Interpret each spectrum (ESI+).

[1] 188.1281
79.054   106 = C6H7+; 81.070   30; 83.086   121 = C6H11+; 86.060   24; 91.054   11; 93.070   55 = C7H9+; 97.101   312 = C7H13+; 100.076   14; 100.112   29; 107.085   396 = C8H11+; 109.101   36; 111.080   29; 117.070   14; 124.112   172 = C8H14N+; 125.096   432 = C8H13O+; 135.080   293 = C9H11O+; 142.123   230 = C8H16NO+; 152.107   192 = C9H14NO+; 153.091   219 = C9H13O2+; 170.117   999 = C9H16NO2+; 171.101   40 = C9H15O3+; 188.128   12 = C9H18NO3+ precursor
-> Ion C9H18NO3+, likely [M+H]+ of C9H17NO3; structure open. Estimated probability 0.98. tR 4.1 min.
Possible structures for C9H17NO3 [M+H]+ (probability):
9-amino-9-oxononanoic acid, NC(=O)CCCCCCCC(=O)O: 0.33
8-amino-7-oxononanoic acid, CC(N)C(=O)CCCCCC(=O)O: 0.07
8-amino-2-methyl-8-oxooctanoic acid, CC(CCCCCC(N)=O)C(=O)O: 0.05
none of these: 0.55

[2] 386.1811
199.112   149 = C14H15O+; 203.107   179 = C13H15O2+; 215.107   162; 217.123   157 = C14H17O2+; 227.107   156 = C15H15O2+; 231.102   166; 241.123   215 = C16H17O2+; 243.138   152 = C16H19O2+; 245.117   237 = C15H17O3+; 259.097   185 = C15H15O4+; 259.133   295 = C16H19O3+; 261.112   137 = C15H17O4+; 263.128   137 = C15H19O4+; 269.117   198 = C17H17O3+; 273.112   140 = C16H17O4+; 277.107   218 = C15H17O5+; 277.143   134 = C16H21O4+; 287.092   204 = C16H15O5+; 287.128   461 = C17H19O4+; 291.123   165 = C16H19O5+; 305.102   392 = C16H17O6+; 305.139   543 = C17H21O5+; 309.134   136 = C16H21O6+; 315.123   334 = C18H19O5+; 315.159   129; 323.113   354 = C16H19O7+; 323.149   298 = C17H23O6+; 324.023   238; 333.097   310; 333.133   823 = C18H21O6+; 333.170   134; 351.107   637; 351.144   999 = C18H23O7+; 369.045   583; 369.118   366; 369.155   448 = C18H25O8+
-> Ion C18H28NO8+, likely [M+NH4]+ of C18H24O8; structure open. Estimated probability 0.95. tR 4.1 min.

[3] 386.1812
127.075   390 = C7H11O2+; 157.101   124 = C12H13+; 173.096   140 = C12H13O+; 199.112   124 = C14H15O+; 203.107   128 = C13H15O2+; 213.127   132 = C15H17O+; 215.107   147; 217.123   182 = C14H17O2+; 227.106   143 = C15H15O2+; 231.102   176; 231.138   127 = C15H19O2+; 241.123   212 = C16H17O2+; 243.138   157 = C16H19O2+; 245.117   183 = C15H17O3+; 259.097   164 = C15H15O4+; 259.133   232 = C16H19O3+; 261.113   131 = C15H17O4+; 269.117   193 = C17H17O3+; 273.112   135 = C16H17O4+; 277.107   198 = C15H17O5+; 277.143   140 = C16H21O4+; 287.092   164 = C16H15O5+; 287.128   479 = C17H19O4+; 291.123   189 = C16H19O5+; 305.102   370 = C16H17O6+; 305.138   567 = C17H21O5+; 315.123   336 = C18H19O5+; 323.113   312 = C16H19O7+; 323.150   283 = C17H23O6+; 333.097   238; 333.134   725 = C18H21O6+; 333.170   155; 351.107   510; 351.144   999 = C18H23O7+; 369.117   284; 369.155   448 = C18H25O8+
-> Ion C18H28NO8+, likely [M+NH4]+ of C18H24O8; structure open. Estimated probability 0.96. tR 4.2 min.

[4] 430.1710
99.044   660 = C5H7O2+; 201.091   159 = C13H13O2+; 215.107   199 = C14H15O2+; 229.123   175 = C15H17O2+; 231.102   180 = C14H15O3+; 241.123   180 = C16H17O2+; 243.101   180; 257.117   203 = C16H17O3+; 259.132   163 = C16H19O3+; 261.113   195 = C15H17O4+; 271.099   157; 271.132   169; 275.128   210 = C16H19O4+; 285.112   312 = C17H17O4+; 287.128   175 = C17H19O4+; 289.107   248 = C16H17O5+; 303.123   404 = C17H19O5+; 303.158   150 = C18H23O4+; 305.139   155 = C17H21O5+; 307.118   166 = C16H19O6+; 313.107   289 = C18H17O5+; 313.144   218; 321.134   195 = C17H21O6+; 331.117   666 = C18H19O6+; 331.155   301; 335.113   174 = C17H19O7+; 349.128   802 = C18H21O7+; 349.165   222; 359.112   374 = C19H19O7+; 359.150   368; 367.139   426 = C18H23O8+; 377.123   815 = C19H21O8+; 377.161   406; 395.133   999 = C19H23O9+; 395.173   258; 413.144   342 = C19H25O10+
-> Ion C19H28NO10+, likely [M+NH4]+ of C19H24O10; structure open. Estimated probability 0.98. tR 4.1 min.

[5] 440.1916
225.128   173 = C16H17O+; 227.107   213 = C15H15O2+; 239.107   212 = C16H15O2+; 241.122   188 = C16H17O2+; 253.122   202; 267.138   162 = C18H19O2+; 269.118   165; 271.133   162 = C17H19O3+; 281.117   199 = C18H17O3+; 285.113   207; 287.127   165; 295.133   234 = C19H19O3+; 297.149   168 = C19H21O3+; 299.128   267 = C18H19O4+; 313.107   324 = C18H17O5+; 313.144   356 = C19H21O4+; 315.123   183 = C18H19O5+; 323.127   247 = C20H19O4+; 331.118   288 = C18H19O6+; 331.155   195 = C19H23O5+; 341.101   245 = C19H17O6+; 341.138   553 = C20H21O5+; 341.175   164; 345.134   171 = C19H21O6+; 359.111   460; 359.150   683 = C20H23O6+; 369.134   316 = C21H21O6+; 377.123   480 = C19H21O8+; 377.161   304; 387.106   414; 387.144   711 = C21H23O7+; 387.183   171; 405.116   756; 405.156   999 = C21H25O8+; 423.127   472; 423.177   504
-> Ion C21H30NO9+, likely [M+NH4]+ of C21H26O9; structure open. Estimated probability 0.94. tR 4.2 min.

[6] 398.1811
199.112   120 = C14H15O+; 211.113   178 = C15H15O+; 215.107   166 = C14H15O2+; 227.107   157; 229.122   161 = C15H17O2+; 243.102   141; 243.138   133 = C16H19O2+; 245.117   129 = C15H17O3+; 253.123   152 = C17H17O2+; 255.137   134 = C17H19O2+; 257.117   237 = C16H17O3+; 271.097   145 = C16H15O4+; 271.133   269 = C17H19O3+; 275.128   120 = C16H19O4+; 285.112   135 = C17H17O4+; 289.107   174 = C16H17O5+; 289.143   152 = C17H21O4+; 299.092   157 = C17H15O5+; 299.128   463 = C18H19O4+; 299.164   139; 303.124   134 = C17H19O5+; 317.102   325 = C17H17O6+; 317.139   581 = C18H21O5+; 327.123   310 = C19H19O5+; 327.160   144; 335.112   329 = C17H19O7+; 335.150   305 = C18H23O6+; 345.096   266; 345.134   750 = C19H21O6+; 345.171   218; 363.107   485; 363.145   999 = C19H23O7+; 380.136   152; 381.117   398; 381.156   587; 398.183   272 = C19H28NO8+ precursor
-> Ion C19H28NO8+, likely [M+NH4]+ of C19H24O8; structure open. Estimated probability 0.99. tR 4.1 min.

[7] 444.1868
99.044   254 = C5H7O2+; 173.096   192 = C12H13O+; 189.091   178 = C12H13O2+; 215.107   193 = C14H15O2+; 229.123   224 = C15H17O2+; 243.102   222 = C15H15O3+; 255.139   200 = C17H19O2+; 257.118   230; 271.133   238 = C17H19O3+; 273.112   222; 285.113   242 = C17H17O4+; 299.128   396 = C18H19O4+; 301.144   199 = C18H21O4+; 303.123   327 = C17H19O5+; 317.102   225 = C17H17O6+; 317.139   420 = C18H21O5+; 327.123   474 = C19H19O5+; 327.160   179; 335.113   256 = C17H19O7+; 335.150   194 = C18H23O6+; 345.096   290 = C18H17O7+; 345.134   832 = C19H21O6+; 349.129   291 = C18H21O7+; 355.117   210 = C20H19O6+; 363.107   465 = C18H19O8+; 363.145   826 = C19H23O7+; 373.128   607 = C20H21O7+; 373.166   205; 381.112   295; 381.161   283; 391.100   262; 391.139   979 = C20H23O8+; 409.111   508; 409.150   999 = C20H25O9+; 427.118   186; 427.168   347
-> Ion C20H30NO10+, likely [M+NH4]+ of C20H26O10; structure open. Estimated probability 0.98. tR 4.0 min.

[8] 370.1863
157.101   130 = C12H13+; 159.081   136 = C11H11O+; 171.117   161 = C13H15+; 173.096   139 = C12H13O+; 187.112   143 = C13H15O+; 189.091   136 = C12H13O2+; 199.112   159 = C14H15O+; 201.091   183 = C13H13O2+; 203.106   130 = C13H15O2+; 211.113   132 = C15H15O+; 215.107   239; 217.123   164 = C14H17O2+; 227.107   152 = C15H15O2+; 229.122   259 = C15H17O2+; 243.102   256 = C15H15O3+; 243.138   256 = C16H19O2+; 245.116   185; 253.123   141 = C17H17O2+; 261.113   235 = C15H17O4+; 261.148   142 = C16H21O3+; 271.097   196 = C16H15O4+; 271.133   401 = C17H19O3+; 275.128   177 = C16H19O4+; 289.107   437 = C16H17O5+; 289.144   550 = C17H21O4+; 299.128   307 = C18H19O4+; 307.118   545 = C16H19O6+; 307.155   208 = C17H23O5+; 317.102   424; 317.139   711 = C18H21O5+; 334.132   128; 335.112   968; 335.150   999 = C18H23O6+; 352.139   160; 353.123   813; 353.160   645 = C18H25O7+
-> Ion C18H28NO7+, likely [M+NH4]+ of C18H24O7; structure open. Estimated probability 0.98. tR 4.1 min.

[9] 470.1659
189.091   215 = C12H13O2+; 211.112   249 = C15H15O+; 215.106   244 = C14H15O2+; 227.106   285 = C15H15O2+; 253.123   234 = C17H17O2+; 283.098   218; 283.133   258 = C18H19O3+; 297.112   264 = C18H17O4+; 299.128   284 = C18H19O4+; 311.128   232 = C19H19O4+; 325.107   277 = C19H17O5+; 325.144   380 = C20H21O4+; 327.123   240 = C19H19O5+; 329.102   243 = C18H17O6+; 329.139   246 = C19H21O5+; 343.118   542 = C19H19O6+; 343.155   392 = C20H23O5+; 345.133   236 = C19H21O6+; 353.138   396; 357.134   302 = C20H21O6+; 361.128   377 = C19H21O7+; 371.112   501 = C20H19O7+; 371.149   783; 375.149   262; 389.123   704 = C20H21O8+; 389.161   681; 399.105   325; 399.146   573; 407.128   508; 407.175   227; 417.115   649; 417.162   999 = C18H27NO10+•; 435.127   990; 435.180   856; 453.128   630; 453.184   366
-> The ion is C21H28NO11+. Another ion of the same compound would help confirm this. Estimated probability 0.90. tR 4.1 min.

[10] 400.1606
130.061   176; 189.091   130 = C12H13O2+; 203.106   134 = C13H15O2+; 213.091   126 = C14H13O2+; 215.107   164 = C14H15O2+; 227.107   148 = C15H15O2+; 229.122   171 = C15H17O2+; 231.102   163 = C14H15O3+; 241.123   143 = C16H17O2+; 245.117   165 = C15H17O3+; 255.102   154 = C16H15O3+; 255.138   170 = C17H19O2+; 257.117   199 = C16H17O3+; 259.097   167 = C15H15O4+; 259.133   148 = C16H19O3+; 273.112   332 = C16H17O4+; 275.128   192 = C16H19O4+; 277.108   174 = C15H17O5+; 283.133   175; 287.128   132 = C17H19O4+; 291.123   217 = C16H19O5+; 301.107   424 = C17H17O5+; 301.144   344; 305.102   144 = C16H17O6+; 319.118   626 = C17H19O6+; 319.154   357; 323.113   159 = C16H19O7+; 329.102   235 = C18H17O6+; 329.139   303; 337.128   500 = C17H21O7+; 347.112   579 = C18H19O7+; 347.150   512; 365.123   999 = C18H21O8+; 365.161   553; 383.134   567 = C18H23O9+; 383.172   189
-> Ion C18H26NO9+, likely [M+NH4]+ of C18H22O9; structure open. Estimated probability 0.99. tR 4.2 min.

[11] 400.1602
141.055   150 = C7H9O3+; 187.112   144 = C13H15O+; 199.112   127 = C14H15O+; 201.091   132 = C13H13O2+; 203.107   122 = C13H15O2+; 213.091   125 = C14H13O2+; 215.107   147 = C14H15O2+; 227.107   149 = C15H15O2+; 229.123   165 = C15H17O2+; 231.102   150 = C14H15O3+; 245.118   160 = C15H17O3+; 255.102   145 = C16H15O3+; 255.138   150 = C17H19O2+; 257.117   196 = C16H17O3+; 259.097   135 = C15H15O4+; 259.132   122; 273.112   287 = C16H17O4+; 275.128   150 = C16H19O4+; 277.107   144 = C15H17O5+; 283.133   141; 287.128   120 = C17H19O4+; 291.123   211 = C16H19O5+; 301.107   382 = C17H17O5+; 301.144   356; 319.118   630 = C17H19O6+; 319.154   239; 323.113   123 = C16H19O7+; 329.102   223 = C18H17O6+; 329.139   297; 337.129   462 = C17H21O7+; 347.112   602 = C18H19O7+; 347.150   523; 365.123   999 = C18H21O8+; 365.161   513; 383.134   624 = C18H23O9+; 383.172   149
-> Ion C18H26NO9+, likely [M+NH4]+ of C18H22O9; structure open. Estimated probability 0.99. tR 4.1 min.

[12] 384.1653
157.101   94 = C12H13+; 171.117   95 = C13H15+; 173.096   107 = C12H13O+; 187.112   95 = C13H15O+; 203.107   95 = C13H15O2+; 213.127   113 = C15H17O+; 215.107   169 = C14H15O2+; 229.123   184 = C15H17O2+; 239.107   107 = C16H15O2+; 241.122   153 = C16H17O2+; 243.102   151 = C15H15O3+; 243.138   98 = C16H19O2+; 257.118   229 = C16H17O3+; 259.133   135 = C16H19O3+; 261.113   117 = C15H17O4+; 271.098   111; 275.128   184 = C16H19O4+; 285.112   335 = C17H17O4+; 285.148   180; 289.107   114 = C16H17O5+; 303.123   502 = C17H19O5+; 303.159   148; 313.107   180 = C18H17O5+; 313.143   131; 321.097   123 = C16H17O7+; 321.134   387 = C17H21O6+; 331.118   523 = C18H19O6+; 331.155   329; 349.092   115; 349.128   999 = C18H21O7+; 349.165   329; 366.157   133; 367.102   108; 367.140   733 = C18H23O8+; 367.176   112; 384.166   213 = C18H26NO8+ precursor
-> The ion is C18H26NO8+. Estimated probability 1.00. tR 4.1 min.

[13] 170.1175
79.054   474 = C6H7+; 81.070   147 = C6H9+; 82.065   30; 83.049   33; 83.086   553 = C6H11+; 84.081   24; 86.060   128 = C4H8NO+; 91.054   44 = C7H7+; 93.070   190 = C7H9+; 97.101   999 = C7H13+; 100.076   65 = C5H10NO+; 100.112   136 = C6H14N+; 105.070   10; 107.085   942 = C8H11+; 109.065   20; 109.101   100 = C8H13+; 110.068   11; 110.096   16; 111.080   56 = C7H11O+; 117.070   57 = C9H9+; 124.112   494 = C8H14N+; 125.096   914 = C8H13O+; 135.080   412 = C9H11O+; 142.123   295 = C8H16NO+; 143.107   13; 152.107   150 = C9H14NO+; 153.091   163 = C9H13O2+; 170.117   533 = C9H16NO2+ precursor
-> The ion is C9H16NO2+. Estimated probability 1.00. tR 4.1 min.

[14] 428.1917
211.112   199 = C15H15O+; 215.107   240 = C14H15O2+; 227.107   212 = C15H15O2+; 241.122   304; 243.101   204; 255.102   204; 255.137   229 = C17H19O2+; 257.117   290; 269.117   265 = C17H17O3+; 273.113   252; 283.097   208 = C17H15O4+; 283.133   334 = C18H19O3+; 285.112   212 = C17H17O4+; 285.148   220 = C18H21O3+; 287.128   262 = C17H19O4+; 301.107   323 = C17H17O5+; 301.144   389 = C18H21O4+; 303.123   249 = C17H19O5+; 311.128   353 = C19H19O4+; 315.123   200 = C18H19O5+; 319.118   302 = C17H19O6+; 329.102   451 = C18H17O6+; 329.139   680 = C19H21O5+; 333.134   223 = C18H21O6+; 347.112   768 = C18H19O7+; 347.150   709 = C19H23O6+; 357.096   210; 357.134   614 = C20H21O6+; 365.123   540 = C18H21O8+; 365.161   299; 375.106   595; 375.145   999 = C20H23O7+; 393.117   944; 393.156   953; 411.128   461; 411.176   439
-> Ion C20H30NO9+, likely [M+NH4]+ of C20H26O9; structure open. Estimated probability 0.96. tR 4.1 min.

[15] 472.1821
175.075   171 = C11H11O2+; 189.091   185 = C12H13O2+; 199.113   170; 227.107   207 = C15H15O2+; 257.119   200; 269.118   215; 283.134   209 = C18H19O3+; 285.114   198; 299.129   240; 303.125   176 = C20H17NO2+•; 311.129   195 = C19H19O4+; 313.145   182; 327.124   380 = C19H19O5+; 327.161   172; 329.140   197; 331.119   270 = C18H19O6+; 331.155   201; 345.135   486 = C19H21O6+; 355.117   333; 355.154   227; 357.133   169 = C20H21O6+; 363.145   213; 373.129   702 = C20H21O7+; 373.167   325; 377.121   273; 383.151   181; 391.101   172; 391.139   738 = C20H23O8+; 391.188   213; 401.117   420; 401.169   293 = C18H27NO9+•; 409.153   345; 419.128   754; 419.176   326; 437.143   999 = C21H25O10+; 455.155   343 = C21H27O11+
-> The ion is C21H30NO11+. Estimated probability 1.00. tR 4.1 min.

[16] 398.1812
171.117   135 = C13H15+; 215.107   167 = C14H15O2+; 227.107   146; 229.122   186 = C15H17O2+; 243.102   131; 253.123   166 = C17H17O2+; 255.139   137 = C17H19O2+; 257.117   168 = C16H17O3+; 271.097   138 = C16H15O4+; 271.133   239 = C17H19O3+; 275.128   131 = C16H19O4+; 281.117   135 = C18H17O3+; 289.107   129 = C16H17O5+; 289.144   169 = C17H21O4+; 299.092   127 = C17H15O5+; 299.128   383 = C18H19O4+; 299.164   132; 301.144   146 = C18H21O4+; 303.123   165 = C17H19O5+; 317.102   284 = C17H17O6+; 317.139   520 = C18H21O5+; 321.134   128 = C17H21O6+; 327.123   243 = C19H19O5+; 327.159   128; 335.113   301 = C17H19O7+; 335.150   261; 345.096   223; 345.134   644 = C19H21O6+; 345.171   204; 363.107   457; 363.145   999 = C19H23O7+; 363.181   127; 380.128   164; 381.117   376; 381.156   679; 398.182   199 = C19H28NO8+ precursor
-> Ion C19H28NO8+, likely [M+NH4]+ of C19H24O8; structure open. Estimated probability 0.99. tR 4.2 min.

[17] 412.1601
171.117   146 = C13H15+; 211.112   150 = C15H15O+; 215.107   160 = C14H15O2+; 227.107   167 = C15H15O2+; 229.122   141 = C15H17O2+; 239.108   146 = C16H15O2+; 241.122   217 = C16H17O2+; 243.102   169 = C15H15O3+; 253.123   140 = C17H17O2+; 257.117   197 = C16H17O3+; 267.105   145; 267.137   174; 269.118   179 = C17H17O3+; 271.131   149; 285.113   303 = C17H17O4+; 285.150   205 = C18H21O3+; 287.129   236 = C17H19O4+; 295.134   203; 299.129   147; 303.124   281; 313.108   341 = C18H17O5+; 313.145   385; 331.119   668 = C18H19O6+; 331.156   363; 335.114   145 = C17H19O7+; 341.103   149 = C19H17O6+; 341.140   293; 349.130   526; 359.113   525 = C19H19O7+; 359.151   652; 377.124   999 = C19H21O8+; 377.162   738; 394.148   218; 395.135   712 = C19H23O9+; 395.174   387; 412.159   190 = C19H26NO9+ precursor
-> Ion C19H26NO9+, likely [M+NH4]+ of C19H22O9; structure open. Estimated probability 0.92. tR 4.1 min.

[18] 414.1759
215.107   140 = C14H15O2+; 227.107   156 = C15H15O2+; 231.102   141 = C14H15O3+; 241.123   156 = C16H17O2+; 243.138   170 = C16H19O2+; 245.118   152 = C15H17O3+; 259.133   126 = C16H19O3+; 269.117   213 = C17H17O3+; 271.133   155 = C17H19O3+; 273.112   190 = C16H17O4+; 287.092   138 = C16H15O5+; 287.128   323 = C17H19O4+; 291.123   139 = C16H19O5+; 297.112   182 = C18H17O4+; 301.107   126 = C17H17O5+; 305.139   178 = C17H21O5+; 315.123   480 = C18H19O5+; 315.159   168; 317.139   144 = C18H21O5+; 319.118   153 = C17H19O6+; 333.097   200 = C17H17O7+; 333.133   541 = C18H21O6+; 333.171   145; 343.118   261 = C19H19O6+; 343.155   177; 351.107   165 = C17H19O8+; 351.144   345 = C18H23O7+; 361.090   127; 361.128   694 = C19H21O7+; 361.166   291; 379.101   256; 379.139   999 = C19H23O8+; 379.177   156; 397.110   144; 397.150   461 = C19H25O9+; 414.175   132 = C19H28NO9+ precursor
-> Ion C19H28NO9+, likely [M+NH4]+ of C19H24O9; structure open. Estimated probability 0.99. tR 4.1 min.

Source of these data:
Source given for the study: environmental samples
Acquired on: Q Exactive
Study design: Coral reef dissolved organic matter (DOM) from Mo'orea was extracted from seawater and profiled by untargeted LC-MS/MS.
Setting: coral reef, Mo'orea
Method: Q Exactive LC-MS/MS, PPL extract
Material: seawater DOM (PPL extract)
Project: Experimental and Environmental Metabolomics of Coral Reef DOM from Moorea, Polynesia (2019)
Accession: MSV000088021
